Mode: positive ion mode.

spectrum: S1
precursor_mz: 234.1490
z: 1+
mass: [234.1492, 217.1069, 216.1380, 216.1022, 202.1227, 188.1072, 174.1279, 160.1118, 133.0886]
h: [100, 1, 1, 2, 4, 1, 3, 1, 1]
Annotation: The ion is C14H20NO2+. Elutes at 0.7 min.
Assigned peaks: 234.1492 C14H20NO2+ (precursor); 216.1380 C14H18NO+; 202.1227 C13H16NO+; 188.1072 C12H14NO+; 174.1279 C12H16N+; 160.1118 C11H14N+

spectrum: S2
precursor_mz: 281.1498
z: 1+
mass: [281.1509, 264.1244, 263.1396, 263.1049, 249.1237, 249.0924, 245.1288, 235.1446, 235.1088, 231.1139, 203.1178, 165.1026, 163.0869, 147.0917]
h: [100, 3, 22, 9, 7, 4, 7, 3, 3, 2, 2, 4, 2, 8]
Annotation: The ion is C14H21N2O4+. Elutes at 0.7 min.
Assigned peaks: 281.1509 C14H21N2O4+ (precursor); 263.1396 C14H19N2O3+; 249.1237 C13H17N2O3+; 245.1288 C14H17N2O2+; 235.1446 C13H19N2O2+; 235.1088 C12H15N2O3+; 231.1139 C13H15N2O2+; 203.1178 C12H15N2O+; 165.1026 C9H13N2O+; 163.0869 C9H11N2O+; 147.0917 C9H11N2+

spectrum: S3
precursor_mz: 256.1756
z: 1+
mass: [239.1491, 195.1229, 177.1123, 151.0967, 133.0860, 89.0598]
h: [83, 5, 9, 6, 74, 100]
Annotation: Best structure, with high confidence: pentaethylene glycol, OCCOCCOCCOCCOCCO (C10H22O6, [M+NH4]+). Class: Organooxygen compounds. Elutes at 0.7 min.
Assigned peaks: 239.1491 C10H23O6+; 195.1229 C8H19O5+ (piece *OCCOCCOCCOCCO); 177.1123 C8H17O4+ (piece *CCOCCOCCOCCO); 151.0967 C6H15O4+ (piece *OCCOCCOCCO); 89.0598 C4H9O2+ (piece *CCOCCO)
Ranked candidates for C10H22O6 [M+NH4]+: 0.91 pentaethylene glycol, OCCOCCOCCOCCOCCO; 0.09 not listed

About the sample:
Source given for the study: Ocean Environmental Samples
MS platform: Q Exactive
Method: Q Exactive LC-MS
Data set: 220420 PlumesBlooms EnvMetabOrbi
Tags: Ocean
Accession: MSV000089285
